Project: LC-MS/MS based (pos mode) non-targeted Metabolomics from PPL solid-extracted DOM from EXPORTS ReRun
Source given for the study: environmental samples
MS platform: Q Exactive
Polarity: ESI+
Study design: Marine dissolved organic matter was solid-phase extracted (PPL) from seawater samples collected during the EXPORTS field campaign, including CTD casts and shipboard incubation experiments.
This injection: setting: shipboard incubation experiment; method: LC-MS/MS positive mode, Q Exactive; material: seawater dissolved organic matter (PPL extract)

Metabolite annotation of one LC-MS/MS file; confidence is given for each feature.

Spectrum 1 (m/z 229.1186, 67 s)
70.0655 10 C4H8N+
82.0656 41 C5H8N+
84.0450 23 C4H6NO+
109.0760 20 C6H9N2+
110.0604 100 C6H8NO+
126.0554 20 C6H8NO2+
127.0867 44 C6H11N2O+
128.0707 32 C6H10NO2+
148.9768 11
151.0866 34 C8H11N2O+ (loss of C2H6O3)
152.0707 36 C8H10NO2+ (loss of C2H7NO2)
169.0973 79 C8H13N2O2+ (loss of C2H4O2)
211.1078 24 C10H15N2O3+ (loss of H2O)
229.1193 11 C10H17N2O4+ precursor
ID: The ion is C10H17N2O4+. (p = 1.00)

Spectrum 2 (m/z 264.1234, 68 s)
84.0450 9 C4H6NO+
98.0603 6 C5H8NO+
104.0711 3 C4H10NO2+
126.0553 14 C6H8NO2+
128.0708 4 C6H10NO2+
140.0703 5 C7H10NO2+
144.0656 51 C6H10NO3+
196.0967 11 C10H14NO3+ (loss of C4H4O)
200.1068 3 C13H14NO+ (loss of CH2O2 + H2O)
218.0807 3
218.1177 5 C13H16NO2+ (loss of CH2O2)
236.0922 5 C12H14NO4+ (loss of C2H4)
246.1122 8 C14H16NO3+ (loss of H2O)
264.1231 100 C14H18NO4+ precursor
ID: C14H18NO4+; most likely C14H17NO4 as [M+H]+. No structure assigned. (p = 0.73)

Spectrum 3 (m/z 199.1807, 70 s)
72.0449 7 C3H6NO+
74.0971 100 C4H12N+
83.0860 7 C6H11+
93.0697 2
100.0761 29 C5H10NO+ (loss of C6H13N)
117.1026 2
175.9624 2
194.0433 3
199.1803 24 C11H23N2O+ precursor
ID: C11H23N2O+; most likely C11H22N2O as [M+H]+. No structure assigned. Class: Organic carbonic acids and derivatives. (p = 0.96).
Ranked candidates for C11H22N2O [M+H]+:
3-cyclohexyl-1,1-diethylurea, CCN(CC)C(=O)NC1CCCCC1 (20%)
something else (80%)

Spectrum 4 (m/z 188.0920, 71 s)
60.0451 11 C2H6NO+
69.0342 7 C4H5O+
82.0658 11 C5H8N+
83.0498 20 C5H7O+
84.0449 28 C4H6NO+
86.0605 9 C4H8NO+
98.0606 8 C5H8NO+ (loss of C3H6O3)
110.0605 13 C6H8NO+ (loss of C2H6O3)
111.0444 54 C6H7O2+ (loss of C2H7NO2)
126.0553 17 C6H8NO2+ (loss of C2H6O2)
128.0708 100 C6H10NO2+ (loss of C2H4O2)
152.0708 6 C8H10NO2+ (loss of 2 H2O)
170.0812 28 C8H12NO3+ (loss of H2O)
188.0915 10 C8H14NO4+ precursor
ID: The ion is C8H14NO4+. Class: Organooxygen compounds. May be an in-source fragment. (p = 1.00)

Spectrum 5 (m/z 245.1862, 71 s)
74.0606 7 C3H8NO+
74.0970 18 C4H12N+
83.0859 7 C6H11+
100.1125 100 C6H14N+
117.1387 6 C6H17N2+
138.0547 7
144.0656 26 C6H10NO3+
185.0921 7
198.9265 6
203.1025 19
209.1639 13
216.9364 5
227.1752 7 C12H23N2O2+ (loss of H2O)
245.1863 38 C12H25N2O3+ precursor
ID: C12H25N2O3+; most likely C12H24N2O3 as [M+H]+. No structure assigned. (p = 0.92).
Ranked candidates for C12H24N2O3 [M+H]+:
6-(6-aminohexylamino)-6-oxohexanoic acid, NCCCCCCNC(=O)CCCCC(=O)O (in silico) (10%)
something else (90%)

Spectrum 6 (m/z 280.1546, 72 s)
51.9513 2
74.0968 4 C4H12N+
109.1015 3 C8H13+
160.1107 3
202.8851 3
212.0920 3 C10H14NO4+ (loss of C5H8)
216.1385 6 C14H18NO+ (loss of CH2O2 + H2O)
220.1331 4 C13H18NO2+ (loss of C2H4O2)
234.1110 3
234.1473 4
262.1453 6 C15H20NO3+ (loss of H2O)
262.1758 3
274.9012 6
280.1540 100 C15H22NO4+ precursor
ID: The ion is C15H22NO4+. (p = 0.96)

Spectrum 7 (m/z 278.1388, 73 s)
72.8816 3
74.0969 3 C4H12N+
83.0496 4 C5H7O+
84.0451 4 C4H6NO+
85.0290 5 C4H5O2+
111.0442 6 C6H7O2+
118.0866 5 C5H12NO2+
126.0552 5 C6H8NO2+
128.0712 3 C6H10NO2+
129.0547 8 C6H9O3+
163.0870 6
232.1337 6 C14H18NO2+ (loss of CH2O2)
260.1289 5 C15H18NO3+ (loss of H2O)
278.1397 100 C15H20NO4+ precursor
ID: The ion is C15H20NO4+. (p = 0.98)

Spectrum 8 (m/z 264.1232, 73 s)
84.0448 3 C4H6NO+
126.0553 3 C6H8NO2+
128.0708 3 C6H10NO2+
138.0551 1 C7H8NO2+
160.1122 7 C11H14N+
196.0962 2
204.1026 2 C12H14NO2+ (loss of C2H4O2)
218.1178 4 C13H16NO2+ (loss of CH2O2)
221.8534 3
222.1129 3 C12H16NO3+ (loss of C2H2O)
246.1130 7 C14H16NO3+ (loss of H2O)
246.1506 2
247.1075 2
264.1234 100 C14H18NO4+ precursor
ID: The ion is C14H18NO4+. (p = 0.99)

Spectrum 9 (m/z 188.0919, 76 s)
84.0449 100 C4H6NO+
86.0604 6 C4H8NO+
96.0444 4 C5H6NO+ (loss of C3H8O3)
111.0441 6 C6H7O2+ (loss of C2H7NO2)
114.0550 6 C5H8NO2+ (loss of C3H6O2)
124.0754 5 C7H10NO+ (loss of CH2O2 + H2O)
126.0552 79 C6H8NO2+ (loss of C2H6O2)
128.0708 17 C6H10NO2+ (loss of C2H4O2)
146.0814 8 C6H12NO3+ (loss of C2H2O)
156.0655 5 C7H10NO3+ (loss of CH4O)
160.0965 7 C7H14NO3+ (loss of CO)
167.0552 7
170.0808 4 C8H12NO3+ (loss of H2O)
188.0905 11 C8H14NO4+ precursor
ID: The ion is C8H14NO4+. (p = 1.00)

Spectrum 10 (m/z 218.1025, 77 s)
84.0450 83 C4H6NO+
98.0605 30 C5H8NO+
108.0445 21 C6H6NO+
126.0550 100 C6H8NO2+ (loss of C3H8O3)
138.0551 47 C7H8NO2+ (loss of C2H8O3)
140.0709 36 C7H10NO2+ (loss of C2H6O3)
141.0542 15 C7H9O3+ (loss of C2H7NO2)
158.0811 37 C7H12NO3+ (loss of C2H4O2)
166.9461 14
182.0810 32 C9H12NO3+ (loss of 2 H2O)
184.9557 16
194.9420 25
200.0910 15
212.9518 27
ID: The ion is C9H16NO5+. (p = 1.00).
Ranked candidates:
COCC1OC(O)C(NC(C)=O)C(O)C1O as [M+H-H2O]+ (18%)
COC1C(CO)OC(O)C(NC(C)=O)C1O as [M+H-H2O]+ (4%)
COC1C2COC(O2)C(NC(C)=O)C1O as [M+H]+ (3%)
something else (75%)

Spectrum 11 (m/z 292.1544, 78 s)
74.0969 9 C4H12N+
218.0817 2 C12H12NO3+ (loss of C4H10O)
246.1494 4 C15H20NO2+ (loss of CH2O2)
274.1111 3
274.1441 8 C16H20NO3+ (loss of H2O)
292.1543 100 C16H22NO4+ precursor
ID: C16H22NO4+; most likely C16H21NO4 as [M+H]+. No structure assigned. (p = 0.87)

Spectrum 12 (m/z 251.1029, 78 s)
138.0547 4 C7H8NO2+
150.0912 3 C9H12NO+
161.1073 12 C10H13N2+ (loss of C2H2O4)
189.1022 16 C11H13N2O+ (loss of CH2O3)
190.0864 3 C11H12NO2+ (loss of CH3NO2)
205.0981 4 C11H13N2O2+ (loss of CH2O2)
206.1177 3
207.1118 9
219.0751 3
219.1132 11
233.0925 25 C12H13N2O3+ (loss of H2O)
233.1279 12
234.1131 3
251.1025 100 C12H15N2O4+ precursor
ID: The ion is C12H15N2O4+. (p = 1.00)

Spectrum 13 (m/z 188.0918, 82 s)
60.0450 32 C2H6NO+
82.0656 16 C5H8N+
83.0496 84 C5H7O+
84.0449 95 C4H6NO+
86.0604 19 C4H8NO+
98.0604 14 C5H8NO+ (loss of C3H6O3)
110.0603 28 C6H8NO+ (loss of C2H6O3)
111.0443 82 C6H7O2+ (loss of C2H7NO2)
126.0552 43 C6H8NO2+ (loss of C2H6O2)
128.0707 100 C6H10NO2+ (loss of C2H4O2)
152.0703 14 C8H10NO2+ (loss of 2 H2O)
167.0550 18
170.0811 51 C8H12NO3+ (loss of H2O)
188.0917 18 C8H14NO4+ precursor
ID: The ion is C8H14NO4+. Class: Organooxygen compounds. (p = 1.00)

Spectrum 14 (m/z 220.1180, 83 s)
60.0449 23 C2H6NO+
82.0652 11 C5H8N+
83.0495 30 C5H7O+
84.0450 44 C4H6NO+
88.0760 27 C4H10NO+
106.0865 33 C4H12NO2+
110.0607 12 C6H8NO+
111.0444 60 C6H7O2+
126.0553 39 C6H8NO2+ (loss of C3H10O3)
128.0707 71 C6H10NO2+ (loss of C3H8O3)
152.0703 10 C8H10NO2+ (loss of CH8O3)
160.0754 10
170.0814 100 C8H12NO3+ (loss of CH6O2)
188.0916 11 C8H14NO4+ (loss of CH4O)
ID: C9H18NO5+; most likely C9H17NO5 as [M+H]+. No structure assigned. Class: Organooxygen compounds. (p = 0.96)

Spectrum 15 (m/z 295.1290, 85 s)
122.0600 6 C7H8NO+
206.0805 6
231.1121 10
232.0976 9 C13H14NO3+ (loss of CH5NO2)
233.1277 8
249.0839 7
249.1208 11
259.1071 9
263.1035 6 C13H15N2O4+ (loss of CH4O)
277.0824 10
277.1183 38 C14H17N2O4+ (loss of H2O)
277.1515 8
278.1026 7 C14H16NO5+ (loss of NH3)
295.1290 100 C14H19N2O5+ precursor
ID: The ion is C14H19N2O5+. (p = 1.00)

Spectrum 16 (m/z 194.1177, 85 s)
58.0657 8 C3H8N+
72.9375 4
113.9638 14
131.9745 7
135.0440 25 C8H7O2+ (loss of C3H9N)
148.0751 5 C9H10NO+ (loss of C2H6O)
148.1119 7 C10H14N+ (loss of CH2O2)
149.0596 3 C9H9O2+ (loss of C2H7N)
152.0706 4 C8H10NO2+ (loss of C3H6)
162.0926 4 C10H12NO+ (loss of CH4O)
166.0863 5 C9H12NO2+ (loss of C2H4)
176.0703 5
176.1073 30 C11H14NO+ (loss of H2O)
194.1179 100 C11H16NO2+ precursor
ID: The ion is C11H16NO2+. (p = 0.97)

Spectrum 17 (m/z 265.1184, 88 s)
173.1071 8 C11H13N2+ (loss of C2H4O4)
191.0696 3
204.1019 3 C12H14NO2+ (loss of CH3NO2)
205.0979 4 C11H13N2O2+ (loss of C2H4O2)
219.1134 13 C12H15N2O2+ (loss of CH2O2)
219.1494 2
220.0965 3 C12H14NO3+ (loss of CH3NO)
221.1293 4 C12H17N2O2+ (loss of CO2)
221.8202 3
237.0889 2
247.1077 31 C13H15N2O3+ (loss of H2O)
247.1445 7
248.0928 4 C13H14NO4+ (loss of NH3)
265.1189 100 C13H17N2O4+ precursor
ID: The ion is C13H17N2O4+. (p = 0.99)

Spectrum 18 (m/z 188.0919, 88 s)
56.0501 7 C3H6N+
60.0451 8 C2H6NO+
83.0494 7 C5H7O+
84.0449 100 C4H6NO+
85.0284 7 C4H5O2+
86.0606 13 C4H8NO+
111.0446 7 C6H7O2+ (loss of C2H7NO2)
114.0551 7 C5H8NO2+ (loss of C3H6O2)
126.0552 73 C6H8NO2+ (loss of C2H6O2)
128.0706 13 C6H10NO2+ (loss of C2H4O2)
149.0455 7
160.0970 15 C7H14NO3+ (loss of CO)
167.0550 19
188.0915 24 C8H14NO4+ precursor
ID: The ion is C8H14NO4+. Class: Organooxygen compounds. (p = 1.00)

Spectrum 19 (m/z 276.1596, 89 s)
65.0795 1
74.0969 3 C4H12N+
84.0444 2 C4H6NO+
115.0396 2 C5H7O3+
127.0758 2 C7H11O2+
168.0650 2 C8H10NO3+
214.1588 1 C15H20N+ (loss of CH2O3)
230.1184 3 C14H16NO2+ (loss of C2H6O)
258.1497 4 C16H20NO2+ (loss of H2O)
276.1596 100 C16H22NO3+ precursor
ID: The ion is C16H22NO3+. (p = 0.93)

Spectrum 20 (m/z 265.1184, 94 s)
110.0601 5 C6H8NO+
159.0799 4 C11H11O+
174.0916 5 C11H12NO+ (loss of C2H5NO3)
202.0861 7 C12H12NO2+ (loss of CH5NO2)
204.1016 4 C12H14NO2+ (loss of CH3NO2)
219.1124 11 C12H15N2O2+ (loss of CH2O2)
220.0968 8 C12H14NO3+ (loss of CH3NO)
221.1280 9 C12H17N2O2+ (loss of CO2)
229.0971 6 C13H13N2O2+ (loss of 2 H2O)
230.0805 9
247.1079 33 C13H15N2O3+ (loss of H2O)
247.1441 13
248.0912 11
265.1186 100 C13H17N2O4+ precursor
ID: The ion is C13H17N2O4+. (p = 0.99)
